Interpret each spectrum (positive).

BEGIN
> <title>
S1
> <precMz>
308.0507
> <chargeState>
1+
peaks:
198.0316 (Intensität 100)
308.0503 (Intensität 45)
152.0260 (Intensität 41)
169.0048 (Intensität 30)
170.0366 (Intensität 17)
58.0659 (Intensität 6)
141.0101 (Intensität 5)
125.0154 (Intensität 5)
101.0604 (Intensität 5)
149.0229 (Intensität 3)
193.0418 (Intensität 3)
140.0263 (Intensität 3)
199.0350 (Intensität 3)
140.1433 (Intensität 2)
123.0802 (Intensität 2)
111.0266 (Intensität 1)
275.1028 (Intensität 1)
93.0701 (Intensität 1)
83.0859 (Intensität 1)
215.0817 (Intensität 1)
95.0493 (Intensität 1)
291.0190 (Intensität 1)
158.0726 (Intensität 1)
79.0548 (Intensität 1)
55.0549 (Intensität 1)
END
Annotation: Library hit: Clopidogrel carboxylic acid; C15H14ClNO2S; [M+H]+; c1cccc(Cl)c1C(C(=O)O)N1CCc2sccc2C1. (Organic acids and derivatives > Carboxylic acids and derivatives). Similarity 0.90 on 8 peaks. Retention time: 1.9 min.
Assigned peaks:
  111.0266: C6H7S+
  125.0154: C7H6Cl+ chlorobenzyl
  140.0263: C7H7ClN+
  141.0101: C7H6ClO+
  152.0260: C8H7ClN+
  169.0048: C8H6ClO2+
  170.0366: C8H9ClNO+
  198.0316: C9H9ClNO2+
  308.0503: precursor

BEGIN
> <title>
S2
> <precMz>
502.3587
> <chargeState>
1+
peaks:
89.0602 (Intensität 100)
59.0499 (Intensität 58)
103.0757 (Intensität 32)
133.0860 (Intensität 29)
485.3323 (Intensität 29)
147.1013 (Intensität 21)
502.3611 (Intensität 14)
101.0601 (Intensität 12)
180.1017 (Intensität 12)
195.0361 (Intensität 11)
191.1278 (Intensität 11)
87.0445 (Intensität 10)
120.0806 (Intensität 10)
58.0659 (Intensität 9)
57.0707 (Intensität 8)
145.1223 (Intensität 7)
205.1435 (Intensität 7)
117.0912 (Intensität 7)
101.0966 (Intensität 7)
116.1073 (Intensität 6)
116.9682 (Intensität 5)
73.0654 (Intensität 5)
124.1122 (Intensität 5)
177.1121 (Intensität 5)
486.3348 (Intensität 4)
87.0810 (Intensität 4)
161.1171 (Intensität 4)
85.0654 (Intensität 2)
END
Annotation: Ion C23H52NO10+, likely [M+NH4]+ of C23H48O10; structure open. Class: Organooxygen compounds. Confidence 0.94. Retention time: 1.9 min.
Structure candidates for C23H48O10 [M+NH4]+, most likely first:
  CCCCOCCOCCOCCOCCOCCOCCOCCOCCOCCOC: 0.20
  something else: 0.80
Assigned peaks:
  57.0707: C4H9+
  59.0499: C3H7O+
  73.0654: C4H9O+
  87.0445: C4H7O2+
  87.0810: C5H11O+
  89.0602: C4H9O2+
  101.0601: C5H9O2+
  101.0966: C6H13O+
  103.0757: C5H11O2+
  117.0912: C6H13O2+
  133.0860: C6H13O3+
  145.1223: C8H17O2+
  147.1013: C7H15O3+
  177.1121: C8H17O4+
  180.1017: C10H14NO2+
  191.1278: C9H19O4+
  205.1435: C10H21O4+
  485.3323: C23H49O10+ (NH3 lost)
  502.3611: precursor

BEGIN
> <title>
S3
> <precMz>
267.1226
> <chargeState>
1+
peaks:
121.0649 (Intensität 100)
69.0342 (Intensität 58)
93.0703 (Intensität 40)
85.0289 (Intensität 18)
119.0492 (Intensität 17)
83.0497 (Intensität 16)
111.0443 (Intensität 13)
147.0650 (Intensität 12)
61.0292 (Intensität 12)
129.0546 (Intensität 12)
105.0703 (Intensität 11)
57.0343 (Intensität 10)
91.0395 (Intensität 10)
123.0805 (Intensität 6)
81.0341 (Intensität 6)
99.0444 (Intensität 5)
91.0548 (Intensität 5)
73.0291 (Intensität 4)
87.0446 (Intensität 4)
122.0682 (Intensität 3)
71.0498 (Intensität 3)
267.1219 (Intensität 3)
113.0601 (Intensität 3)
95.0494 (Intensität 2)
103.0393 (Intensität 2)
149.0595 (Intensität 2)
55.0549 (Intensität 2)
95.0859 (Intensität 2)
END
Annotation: The ion is C14H19O5+. Confidence 1.00. Retention time: 1.9 min.
Structure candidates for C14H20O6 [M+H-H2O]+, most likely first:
  Cc1ccc(C2OC(CO)C(O)C(C(O)CO)O2)cc1: 0.06
  Cc1ccc(C2OCC(O)C(C(O)C(O)CO)O2)cc1: 0.06
  something else: 0.88
Assigned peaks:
  57.0343: C3H5O+
  61.0292: C2H5O2+
  69.0342: C4H5O+
  81.0341: C5H5O+
  83.0497: C5H7O+
  85.0289: C4H5O2+
  91.0395: C3H7O3+
  91.0548: C7H7+
  93.0703: C7H9+
  99.0444: C5H7O2+
  105.0703: C8H9+
  111.0443: C6H7O2+
  119.0492: C8H7O+
  121.0649: C8H9O+
  123.0805: C8H11O+
  129.0546: C6H9O3+
  147.0650: C6H11O4+
  267.1219: precursor

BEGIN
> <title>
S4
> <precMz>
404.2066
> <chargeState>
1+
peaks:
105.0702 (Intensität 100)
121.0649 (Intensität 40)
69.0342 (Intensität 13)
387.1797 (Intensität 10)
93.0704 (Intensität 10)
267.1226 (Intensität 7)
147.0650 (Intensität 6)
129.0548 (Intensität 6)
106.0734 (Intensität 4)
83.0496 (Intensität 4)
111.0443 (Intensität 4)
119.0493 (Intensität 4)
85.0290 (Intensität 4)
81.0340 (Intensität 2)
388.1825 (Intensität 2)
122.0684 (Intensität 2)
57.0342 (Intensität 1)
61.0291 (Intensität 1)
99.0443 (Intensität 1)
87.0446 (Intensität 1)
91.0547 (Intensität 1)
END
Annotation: Ion C22H30NO6+, likely [M+NH4]+ of C22H26O6; structure open. Confidence 0.97. Retention time: 1.9 min.
Structure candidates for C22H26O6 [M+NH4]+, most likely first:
  Cc1ccc(C2OC3COC(c4ccc(C)cc4)OC3C(C(O)CO)O2)cc1: 0.47
  Cc1ccc(C2OCC(C(O)C(O)C3COC(c4ccc(C)cc4)O3)O2)cc1: 0.09
  Cc1ccccc1C1OC2COC(c3ccccc3C)OC2C(C(O)CO)O1: 0.04
  Cc1ccc(C2OCC(C3OC(c4ccc(C)cc4)OC3C(O)CO)O2)cc1: 0.03
  something else: 0.37
Assigned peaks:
  69.0342: C4H5O+
  93.0704: C7H9+
  105.0702: C8H9+
  121.0649: C8H9O+
  129.0548: C6H9O3+
  147.0650: C6H11O4+
  267.1226: C14H19O5+

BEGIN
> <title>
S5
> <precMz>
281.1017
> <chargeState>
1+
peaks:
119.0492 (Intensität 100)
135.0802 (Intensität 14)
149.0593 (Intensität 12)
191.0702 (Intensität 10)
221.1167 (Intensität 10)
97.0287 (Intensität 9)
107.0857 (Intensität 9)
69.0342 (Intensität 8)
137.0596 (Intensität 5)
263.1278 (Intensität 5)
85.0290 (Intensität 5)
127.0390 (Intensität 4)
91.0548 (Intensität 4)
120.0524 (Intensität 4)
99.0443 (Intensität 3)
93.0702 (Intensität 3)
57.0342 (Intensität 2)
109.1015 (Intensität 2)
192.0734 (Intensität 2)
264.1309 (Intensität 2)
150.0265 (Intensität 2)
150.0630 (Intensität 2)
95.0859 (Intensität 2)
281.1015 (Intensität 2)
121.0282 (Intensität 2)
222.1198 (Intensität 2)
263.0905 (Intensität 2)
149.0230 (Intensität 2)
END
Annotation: The ion is C14H17O6+. Confidence 0.99. Retention time: 2.0 min.
Assigned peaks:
  69.0342: C4H5O+
  85.0290: C4H5O2+
  97.0287: C5H5O2+
  107.0857: C8H11+
  119.0492: C8H7O+
  127.0390: C6H7O3+
  135.0802: C9H11O+
  137.0596: C8H9O2+
  149.0593: C9H9O2+
  191.0702: C11H11O3+ (C3H6O3 lost)
  281.1015: precursor

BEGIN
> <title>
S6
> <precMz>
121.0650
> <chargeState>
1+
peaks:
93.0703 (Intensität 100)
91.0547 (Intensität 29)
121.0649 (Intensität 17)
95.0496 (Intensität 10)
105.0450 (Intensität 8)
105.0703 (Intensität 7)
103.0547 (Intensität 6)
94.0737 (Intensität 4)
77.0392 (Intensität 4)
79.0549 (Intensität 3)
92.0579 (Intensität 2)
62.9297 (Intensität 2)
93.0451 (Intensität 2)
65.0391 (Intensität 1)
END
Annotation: The ion is C8H9O+. Class: Benzene and substituted derivatives. Possibly formed in the source. Confidence 1.00. Retention time: 2.0 min.
Assigned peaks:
  91.0547: C7H7+ (CH2O lost)
  93.0703: C7H9+ (CO lost)
  95.0496: C6H7O+ (C2H2 lost)
  103.0547: C8H7+ (H2O lost)
  121.0649: precursor

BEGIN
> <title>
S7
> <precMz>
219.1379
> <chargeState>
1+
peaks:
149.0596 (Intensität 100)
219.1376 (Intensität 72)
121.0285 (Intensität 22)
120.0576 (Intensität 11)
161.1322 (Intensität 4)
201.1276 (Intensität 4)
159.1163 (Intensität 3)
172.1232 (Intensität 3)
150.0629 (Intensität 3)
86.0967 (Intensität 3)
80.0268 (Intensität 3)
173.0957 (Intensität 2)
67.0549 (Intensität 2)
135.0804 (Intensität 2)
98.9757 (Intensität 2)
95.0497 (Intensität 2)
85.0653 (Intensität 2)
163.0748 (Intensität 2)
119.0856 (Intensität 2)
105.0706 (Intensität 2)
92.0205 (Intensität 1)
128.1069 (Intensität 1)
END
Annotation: The ion is C14H19O2+. Confidence 1.00. Retention time: 2.0 min.
Assigned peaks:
  120.0576: C8H8O+•
  121.0285: C7H5O2+ (C7H14 lost)
  149.0596: C9H9O2+ (C5H10 lost)
  161.1322: C12H17+ (C2H2O2 lost)
  201.1276: C14H17O+ (H2O lost)
  219.1376: precursor

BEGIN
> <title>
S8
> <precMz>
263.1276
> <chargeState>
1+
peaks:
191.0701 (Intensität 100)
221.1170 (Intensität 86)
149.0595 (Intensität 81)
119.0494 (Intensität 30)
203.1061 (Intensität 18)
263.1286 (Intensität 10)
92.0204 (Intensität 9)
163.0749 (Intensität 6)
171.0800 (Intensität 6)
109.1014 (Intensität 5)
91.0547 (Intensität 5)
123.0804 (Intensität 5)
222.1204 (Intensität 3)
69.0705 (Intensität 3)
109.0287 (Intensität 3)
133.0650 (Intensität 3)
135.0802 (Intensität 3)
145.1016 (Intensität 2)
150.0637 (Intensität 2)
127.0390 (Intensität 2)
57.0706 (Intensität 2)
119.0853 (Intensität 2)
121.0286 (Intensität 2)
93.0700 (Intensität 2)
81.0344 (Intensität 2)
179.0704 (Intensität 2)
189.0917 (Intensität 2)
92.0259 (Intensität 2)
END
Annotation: Ion C15H19O4+, likely [M+H]+ of C15H18O4; structure open. Confidence 0.91. Retention time: 2.0 min.
Assigned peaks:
  91.0547: C7H7+
  109.1014: C8H13+
  119.0494: C8H7O+
  123.0804: C8H11O+
  149.0595: C9H9O2+
  163.0749: C10H11O2+
  171.0800: C12H11O+ (C3H8O3 lost)
  191.0701: C11H11O3+ (C4H8O lost)
  221.1170: C13H17O3+ (C2H2O lost)
  263.1286: precursor

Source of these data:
Source: Homo sapiens
Instrument: Q-Exactive MS
Study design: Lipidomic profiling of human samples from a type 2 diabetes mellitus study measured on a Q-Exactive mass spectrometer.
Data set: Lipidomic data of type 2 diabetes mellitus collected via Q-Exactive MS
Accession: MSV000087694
